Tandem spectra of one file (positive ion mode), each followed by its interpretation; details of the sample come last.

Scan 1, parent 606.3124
> 89.060 34 <C4H9O2+>
> 91.054 28 <C7H7+>
> 131.086 32 <C10H11+>
> 143.086 28 <C11H11+>
> 169.101 31 <C13H13+>
> 171.117 88 <C13H15+>
> 211.148 55 <C16H19+>
> 229.159 100 <C16H21O+>
> 289.179 34 <C18H25O3+>
> 409.221 27 <C22H33O7+>
-> Ion C28H48NO13+, likely [M+NH4]+ of C28H44O13; structure open. Retention 5.0 min.

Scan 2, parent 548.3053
> 119.085 44 <C9H11+>
> 131.085 60 <C10H11+>
> 145.101 66 <C11H13+>
> 157.101 41 <C12H13+>
> 171.117 61 <C13H15+>
> 173.132 100 <C13H17+>
> 213.164 73 <C16H21+>
> 230.162 39
> 231.174 63 <C16H23O+>
> 291.195 40 <C18H27O3+>
-> Ion C26H46NO11+, likely [M+NH4]+ of C26H42O11; structure open. Retention 5.2 min.

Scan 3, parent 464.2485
> 67.054 4 <C5H7+>
> 69.070 4
> 79.054 3
> 81.070 5 <C6H9+>
> 91.054 21 <C7H7+>
> 93.070 4
> 105.070 28 <C8H9+>
> 119.085 27 <C9H11+>
> 147.117 100 <C11H15+>
> 148.120 6
-> Ion C21H38NO10+, likely [M+NH4]+ of C21H34O10; structure open. Retention 5.1 min.

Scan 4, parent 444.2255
> 57.070 15 <C4H9+>
> 71.086 15 <C5H11+>
> 73.029 17 <C3H5O2+>
> 89.060 42 <C4H9O2+>
> 107.070 36 <C4H11O3+>
> 143.034 100 <C6H7O4+>
> 145.050 78 <C6H9O4+>
> 225.006 92 <C6H9O7S+>
> 375.170 25 <C14H31O9S+ (C4H7N lost)>
> 398.185 38 <C16H32NO8S+ (C2H6O lost)>
-> The ion is C18H38NO9S+. Retention 5.1 min.

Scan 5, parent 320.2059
> 67.055 29 <C5H7+>
> 81.070 92 <C6H9+>
> 85.065 6 <C5H9O+>
> 95.085 4 <C7H11+>
> 123.117 100 <C9H15+>
> 124.120 4
> 141.127 4 <C9H17O+>
> 183.138 21 <C11H19O2+>
> 243.159 11 <C13H23O4+ (C2H7NO2 lost)>
> 261.145 3
-> Ion C15H30NO6+, likely [M+NH4]+ of C15H26O6; structure open. Retention 5.1 min.
Chance of each structure for C15H26O6 [M+NH4]+: 32% 2,2-bis(acetyloxymethyl)heptyl acetate, CCCCCC(COC(C)=O)(COC(C)=O)COC(C)=O; 4% (6,7-diacetyloxy-5-ethylheptyl) acetate, CCC(CCCCOC(C)=O)C(COC(C)=O)OC(C)=O; 4% CCCCCCC(OC(C)=O)C(COC(C)=O)OC(C)=O (in silico); 60% other

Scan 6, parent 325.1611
> 67.055 8 <C5H7+>
> 81.070 55 <C6H9+>
> 83.010 6 <C2H4NaO2+>
> 123.117 100 <C9H15+>
> 124.120 5
> 183.138 6 <C11H19O2+>
> 243.159 4 <C13H23O4+ (C2H3NaO2 lost)>
> 265.141 46 <C13H22NaO4+ (C2H4O2 lost)>
> 266.144 4
> 325.162 97 <C15H26NaO6+ precursor>
-> Ion C15H26NaO6+, likely [M+Na]+ of C15H26O6; structure open. Retention 5.2 min.
Chance of each structure for C15H26O6 [M+Na]+: 5% (3,6-diacetyloxy-2,4-dimethylheptyl) acetate, CC(=O)OCC(C)C(OC(C)=O)C(C)CC(C)OC(C)=O; 4% [(3R,4S,6R)-4,6-diacetyloxy-7-methyloctan-3-yl] acetate, CCC(OC(C)=O)C(CC(OC(C)=O)C(C)C)OC(C)=O; 3% CCCCCC(OC(C)=O)C(CCOC(C)=O)OC(C)=O (in silico); 88% other

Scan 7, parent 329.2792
> 69.070 3
> 81.070 4
> 84.081 100 <C5H10N+>
> 85.028 16 <C4H5O2+>
> 95.085 3
> 129.102 3
> 130.086 11 <C6H12NO2+>
> 147.113 6 <C6H15N2O2+>
> 266.247 14 <C17H32NO+ (CH5NO2 lost)>
> 329.281 17 <C18H37N2O3+ precursor>
-> Ion C18H37N2O3+, likely [M+H]+ of C18H36N2O3; structure open. Likely class: Carboxylic acids and derivatives. Retention 5.2 min.
Chance of each structure for C18H36N2O3 [M+H]+: 19% Lauroyl Lysine, CCCCCCCCCCCC(=O)NCCCCC(N)C(=O)O; 8% Lys-C12:0, CCCCCCCCCCCC(=O)NC(CCCCN)C(=O)O; 73% other

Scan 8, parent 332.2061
> 79.054 13 <C6H7+>
> 81.070 8 <C6H9+>
> 87.044 10 <C4H7O2+>
> 93.070 56 <C7H9+>
> 95.085 9 <C7H11+>
> 107.085 39 <C8H11+>
> 135.117 100 <C10H15+>
> 153.127 17 <C10H17O+>
> 177.127 11 <C12H17O+>
> 195.138 19 <C12H19O2+>
-> The ion is C16H30NO6+. Retention 5.3 min.

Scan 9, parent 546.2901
> 95.049 38 <C6H7O+>
> 107.085 20 <C8H11+>
> 117.070 28 <C9H9+>
> 129.070 19 <C10H9+>
> 131.085 19 <C10H11+>
> 143.085 19 <C11H11+>
> 145.101 67 <C11H13+>
> 171.117 48 <C13H15+>
> 211.148 16 <C16H19+>
> 229.159 100 <C16H21O+>
-> Ion C26H44NO11+, likely [M+NH4]+ of C26H40O11; structure open. Retention 5.2 min.

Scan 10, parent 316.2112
> 81.070 40 <C6H9+>
> 85.029 49 <C4H5O2+>
> 93.070 46 <C7H9+>
> 95.086 92 <C7H11+>
> 121.101 83 <C9H13+>
> 128.143 50 <C8H18N+>
> 135.117 81 <C10H15+>
> 161.133 97 <C12H17+>
> 179.143 98 <C12H19O+>
> 239.164 100 <C14H23O3+ (C2H7NO2 lost)>
-> Lipid: CAR 9:1;O (C16H29NO5, [M+H]+). Only the carbons, unsaturation and extra oxygens of the chain are known. Retention 5.0 min.

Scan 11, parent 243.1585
> 57.070 3
> 67.054 12 <C5H7+>
> 79.054 2
> 81.070 100 <C6H9+>
> 82.073 3
> 95.085 5 <C7H11+>
> 123.117 72 <C9H15+>
> 124.120 3
-> Ion C13H23O4+, likely [M+H]+ of C13H22O4; structure open. Retention 5.2 min.

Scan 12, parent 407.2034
> 81.070 12 <C6H9+>
> 93.070 10 <C7H9+>
> 119.085 8 <C9H11+>
> 121.101 12 <C9H13+>
> 147.117 14 <C11H15+>
> 149.132 17 <C11H17+>
> 227.141 9 <C14H20NaO+>
> 287.161 24 <C16H24NaO3+>
> 347.183 69 <C18H28NaO5+ (C2H4O2 lost)>
> 407.204 100 <C20H32NaO7+ precursor>
-> Ion C20H32NaO7+, likely [M+Na]+ of C20H32O7; structure open. Retention 5.2 min.

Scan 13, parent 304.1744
> 67.055 41 <C5H7+>
> 81.070 100 <C6H9+>
> 93.070 75 <C7H9+>
> 95.085 62 <C7H11+>
> 107.085 88 <C8H11+>
> 121.101 96 <C9H13+>
> 123.080 61 <C8H11O+>
> 149.096 92 <C10H13O+>
> 167.107 49 <C10H15O2+>
> 227.128 65 <C12H19O4+ (C2H7NO2 lost)>
-> Ion C14H26NO6+, likely [M+NH4]+ of C14H22O6; structure open. Retention 5.1 min.

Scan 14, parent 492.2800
> 81.070 11 <C6H9+>
> 95.085 7 <C7H11+>
> 121.101 6 <C9H13+>
> 133.101 7
> 147.117 9 <C11H15+>
> 175.148 8 <C13H19+>
> 235.169 19 <C15H23O2+>
> 313.234 41
> 367.246 7 <C21H35O5+>
> 395.241 100 <C22H35O6+ (CH7NO4 lost)>
-> Ion C23H42NO10+, likely [M+NH4]+ of C23H38O10; structure open. Retention 5.1 min.

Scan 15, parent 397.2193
> 81.070 13 <C6H9+>
> 85.065 20 <C5H9O+>
> 95.085 19 <C7H11+>
> 110.060 9
> 121.101 12 <C9H13+>
> 135.117 13 <C10H15+>
> 277.178 22 <C15H26NaO3+>
> 337.162 10 <C16H26NaO6+ (C3H8O lost)>
> 337.200 46
> 397.222 100 <C19H34NaO7+ precursor>
-> Ion C19H34NaO7+, likely [M+Na]+ of C19H34O7; structure open. Retention 5.0 min.

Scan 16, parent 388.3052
> 60.081 12 <C3H10N+>
> 85.028 100 <C4H5O2+>
> 89.060 6
> 121.101 3
> 133.086 4
> 144.102 3
> 191.179 4
> 209.190 4 <C14H25O+>
> 311.221 8 <C18H31O4+ (C3H11NO lost)>
> 388.306 53 <C21H42NO5+ precursor>
-> Fragments are those of a acylcarnitine. Mass fits CAR 14:0;O, C21H41NO5, as [M+H]+. Retention 5.3 min.

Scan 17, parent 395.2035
> 81.070 20 <C6H9+>
> 133.101 27
> 135.117 25 <C10H15+>
> 171.138 100 <C10H19O2+>
> 175.148 38 <C13H19+>
> 275.161 25 <C15H24NaO3+>
> 335.146 23 <C16H24NaO6+ (C3H8O lost)>
> 335.183 84 <C17H28NaO5+ (C2H4O2 lost)>
> 335.219 29
> 395.203 85 <C19H32NaO7+ precursor>
-> Ion C19H32NaO7+, likely [M+Na]+ of C19H32O7; structure open. Retention 5.1 min.

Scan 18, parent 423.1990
> 81.070 8 <C6H9+>
> 93.070 6 <C7H9+>
> 95.086 6 <C7H11+>
> 107.085 6 <C8H11+>
> 161.132 9 <C12H17+>
> 221.154 7 <C14H21O2+>
> 303.156 30 <C16H24NaO4+>
> 363.178 54 <C18H28NaO6+ (C2H4O2 lost)>
> 377.131 9
> 423.198 100 <C20H32NaO8+ precursor>
-> Ion C20H32NaO8+, likely [M+Na]+ of C20H32O8; structure open. Retention 5.0 min.

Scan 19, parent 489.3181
> 89.060 12
> 95.086 7 <C7H11+>
> 304.109 10
> 319.134 9
> 363.163 8
> 427.318 39 <C26H44NaO3+ (CH2O3 lost)>
> 431.260 7
> 471.307 63 <C27H44NaO5+ (H2O lost)>
> 472.308 8
> 489.320 100 <C27H46NaO6+ precursor>
-> Ion C27H46NaO6+, likely [M+Na]+ of C27H46O6; structure open. Retention 5.2 min.

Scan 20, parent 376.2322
> 81.070 15 <C6H9+>
> 83.049 15 <C5H7O+>
> 95.085 18 <C7H11+>
> 121.101 10 <C9H13+>
> 135.117 7 <C10H15+>
> 137.132 9 <C10H17+>
> 161.132 20 <C12H17+>
> 179.143 100 <C12H19O+>
> 180.146 7
> 239.164 35 <C14H23O3+>
-> Ion C18H34NO7+, likely [M+NH4]+ of C18H30O7; structure open. Retention 5.2 min.

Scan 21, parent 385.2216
> 81.070 10 <C6H9+>
> 91.054 16 <C7H7+>
> 105.070 32 <C8H9+>
> 119.086 24 <C9H11+>
> 131.085 18 <C10H11+>
> 145.101 32 <C11H13+>
> 147.117 100 <C11H15+>
> 187.148 38 <C14H19+>
> 205.159 14 <C14H21O+>
> 343.132 10
-> Ion C20H33O7+, likely [M+H]+ of C20H32O7; structure open. Retention 5.1 min.

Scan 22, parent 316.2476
> 60.081 11 <C3H10N+>
> 85.028 100 <C4H5O2+>
> 144.102 3 <C7H14NO2+>
> 155.143 4 <C10H19O+>
> 179.143 10
> 257.174 8 <C14H25O4+ (C3H9N lost)>
> 316.248 33 <C17H34NO4+ precursor>
-> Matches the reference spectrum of CAR 10:0: C17H33NO4, ion [M+H]+. Class: acylcarnitine. Retention 5.2 min.

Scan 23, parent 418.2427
> 81.070 31 <C6H9+>
> 95.085 23 <C7H11+>
> 119.085 25 <C9H11+>
> 121.101 28 <C9H13+>
> 161.132 81 <C12H17+>
> 175.148 25 <C13H19+>
> 185.132 27 <C14H17+>
> 203.143 49 <C14H19O+>
> 221.154 100 <C14H21O2+>
> 281.174 29 <C16H25O4+>
-> Ion C20H36NO8+, likely [M+NH4]+ of C20H32O8; structure open. Retention 5.3 min.

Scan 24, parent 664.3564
> 57.070 30 <C4H9+>
> 71.086 37 <C5H11+>
> 85.101 40 <C6H13+>
> 87.044 17 <C4H7O2+>
> 89.060 100 <C4H9O2+>
> 133.086 41
> 143.034 70 <C6H7O4+>
> 145.049 53 <C6H9O4+>
> 206.996 16 <C6H7O6S+>
> 225.006 54 <C6H9O7S+>
-> Ion C28H58NO14S+, likely [M+NH4]+ of C28H54O14S; structure open. Likely class: Fatty Acyls. Retention 5.2 min.
Chance of each structure for C28H54O14S [M+NH4]+: 5% CCCCCCCCCCOCCOCCOCCOCCOCCOCCOCCOC(=O)CC(C(=O)O)S(=O)(=O)O (in silico); 5% CCCCCCCCCCOCCOCCOCCOCCOCCOCCOCCOC(=O)C(CC(=O)O)S(=O)(=O)O (in silico); 90% other

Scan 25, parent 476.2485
> 89.060 36 <C4H9O2+>
> 105.070 21 <C8H9+>
> 119.086 30 <C9H11+>
> 133.086 22
> 157.101 20 <C12H13+>
> 159.117 87 <C12H15+>
> 173.133 31 <C13H17+>
> 183.117 31 <C14H15+>
> 201.127 35 <C14H17O+>
> 219.138 100 <C14H19O2+>
-> Ion C22H38NO10+, likely [M+NH4]+ of C22H34O10; structure open. Retention 5.1 min.

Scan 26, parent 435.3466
> 81.070 53 <C6H9+>
> 83.049 48 <C5H7O+>
> 95.085 57 <C7H11+>
> 101.060 79 <C5H9O2+>
> 109.101 48 <C8H13+>
> 159.117 58 <C12H15+>
> 161.132 45 <C12H17+>
> 255.211 60
> 381.315 81 <C27H41O+ (3 H2O lost)>
> 399.326 100 <C27H43O2+ (2 H2O lost)>
-> The ion is C27H47O4+. Likely class: Steroids and steroid derivatives. Retention 5.0 min.

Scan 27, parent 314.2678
> 60.081 5 <C3H10N+>
> 69.070 9 <C5H9+>
> 81.070 5 <C6H9+>
> 85.028 57 <C4H5O2+>
> 93.070 7 <C7H9+>
> 95.085 8 <C7H11+>
> 107.086 5 <C8H11+>
> 128.143 100 <C8H18N+>
> 186.149 8 <C10H20NO2+>
> 255.160 6
-> The ion is C18H36NO3+. Retention 5.0 min.

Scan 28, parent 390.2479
> 81.070 29 <C6H9+>
> 95.085 30 <C7H11+>
> 105.070 31 <C8H9+>
> 119.085 32 <C9H11+>
> 133.101 60
> 135.117 44 <C10H15+>
> 151.112 26 <C10H15O+>
> 175.148 100 <C13H19+>
> 193.159 25 <C13H21O+>
> 253.180 33 <C15H25O3+>
-> Ion C19H36NO7+, likely [M+NH4]+ of C19H32O7; structure open. Retention 5.1 min.

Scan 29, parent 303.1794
> 57.070 4
> 67.055 12 <C5H7+>
> 69.034 6 <C4H5O+>
> 81.070 90 <C6H9+>
> 95.085 9 <C7H11+>
> 123.117 100 <C9H15+>
> 124.120 4
> 158.117 7
> 167.143 6 <C11H19O+>
> 228.123 4
-> Ion C15H27O6+, likely [M+H]+ of C15H26O6; structure open. Retention 5.2 min.

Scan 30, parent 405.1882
> 81.070 10 <C6H9+>
> 93.070 10 <C7H9+>
> 95.085 9 <C7H11+>
> 105.070 8 <C8H9+>
> 119.086 9 <C9H11+>
> 147.117 13 <C11H15+>
> 285.146 11 <C16H22NaO3+>
> 345.167 47 <C18H26NaO5+ (C2H4O2 lost)>
> 377.131 28
> 405.188 100 <C20H30NaO7+ precursor>
-> Ion C20H30NaO7+, likely [M+Na]+ of C20H30O7; structure open. Retention 5.1 min.

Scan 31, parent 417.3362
> 81.070 36 <C6H9+>
> 95.085 30 <C7H11+>
> 107.085 35 <C8H11+>
> 109.101 54 <C8H13+>
> 145.101 43 <C11H13+>
> 147.117 29 <C11H15+>
> 159.117 39 <C12H15+>
> 161.132 32 <C12H17+>
> 381.315 100 <C27H41O+ (2 H2O lost)>
> 399.326 61 <C27H43O2+ (H2O lost)>
-> The ion is C27H45O3+. Likely class: Steroids and steroid derivatives. Retention 5.0 min.

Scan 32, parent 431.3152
> 95.085 16 <C7H11+>
> 107.085 13 <C8H11+>
> 113.096 13 <C7H13O+>
> 133.065 72 <C9H9O+>
> 145.101 23 <C11H13+>
> 159.117 17 <C12H15+>
> 213.164 15 <C16H21+>
> 227.179 14 <C17H23+>
> 367.300 16 <C26H39O+ (CH2O2 + H2O lost)>
> 413.305 100 <C27H41O3+ (H2O lost)>
-> The ion is C27H43O4+. Likely class: Steroids and steroid derivatives. Retention 5.2 min.

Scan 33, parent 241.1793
> 67.055 21 <C5H7+>
> 81.070 50 <C6H9+>
> 93.070 19 <C7H9+>
> 95.085 36 <C7H11+>
> 107.085 34 <C8H11+>
> 109.101 19 <C8H13+>
> 121.101 26 <C9H13+>
> 125.096 100 <C8H13O+>
> 163.148 38 <C12H19+ (C2H6O3 lost)>
> 181.159 69 <C12H21O+ (C2H4O2 lost)>
-> Level 3: related to the [M+H-H2O]+ ion of 12-Hydroxy lauric acid, O=C(O)CCCCCCCCCCCO, with +C2H2O (+42.0106 Da). That gives C14H25O3+. Most simply an acetyl group added, position undetermined. The scaffold is a hypothesis. Retention 5.3 min.

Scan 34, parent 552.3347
> 81.070 50 <C6H9+>
> 95.085 62 <C7H11+>
> 147.117 48 <C11H15+>
> 159.117 46 <C12H15+>
> 161.132 50 <C12H17+>
> 201.164 53 <C15H21+>
> 373.228 49
> 395.294 70 <C27H39O2+>
> 516.314 100 <C30H46NO4S+ (2 H2O lost)>
> 534.324 72 <C30H48NO5S+ (H2O lost)>
-> The ion is C30H50NO6S+. Likely class: Steroids and steroid derivatives. Retention 5.1 min.

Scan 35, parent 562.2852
> 89.060 16 <C4H9O2+>
> 119.086 15 <C9H11+>
> 131.085 22 <C10H11+>
> 143.086 16 <C11H11+>
> 145.101 36 <C11H13+>
> 157.101 17 <C12H13+>
> 185.132 38 <C14H17+>
> 199.148 16 <C15H19+>
> 227.143 20 <C16H19O+>
> 245.153 100 <C16H21O2+>
-> Ion C26H44NO12+, likely [M+NH4]+ of C26H40O12; structure open. Retention 5.3 min.

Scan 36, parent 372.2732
> 60.081 16 <C3H10N+>
> 81.070 29 <C6H9+>
> 85.028 20 <C4H5O2+>
> 89.060 46
> 95.085 96 <C7H11+>
> 109.101 21 <C8H13+>
> 133.086 27
> 151.148 26 <C11H19+>
> 169.159 27 <C11H21O+>
> 372.274 100 <C20H38NO5+ precursor>
-> The ion is C20H38NO5+. Retention 5.3 min.

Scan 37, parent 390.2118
> 81.070 18 <C6H9+>
> 93.070 33 <C7H9+>
> 105.070 23 <C8H9+>
> 107.086 18 <C8H11+>
> 109.101 14 <C8H13+>
> 133.101 61
> 149.023 14 <C8H5O3+>
> 151.112 100 <C10H15O+>
> 175.148 24 <C13H19+>
> 211.132 18 <C12H19O3+>
-> Ion C18H32NO8+, likely [M+NH4]+ of C18H28O8; structure open. Likely class: Carboxylic acids and derivatives. Retention 5.0 min.

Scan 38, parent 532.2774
> 57.070 29 <C4H9+>
> 71.086 33 <C5H11+>
> 85.101 35 <C6H13+>
> 89.060 100 <C4H9O2+>
> 103.039 18 <C4H7O3+>
> 133.086 38
> 143.034 83 <C6H7O4+>
> 145.049 73 <C6H9O4+>
> 195.123 18 <C8H19O5+>
> 225.006 72 <C6H9O7S+>
-> Ion C22H46NO11S+, likely [M+NH4]+ of C22H42O11S; structure open. Likely class: Fatty Acyls. Retention 5.2 min.

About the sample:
Organism: Homo sapiens
MS platform: Q Exactive
Study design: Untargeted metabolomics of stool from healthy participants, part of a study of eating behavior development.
Sample: clinical group: healthy; material: stool; extract: ethanol-water (9:1); method: C18 RP-UHPLC, Q Exactive, positive mode
Dataset: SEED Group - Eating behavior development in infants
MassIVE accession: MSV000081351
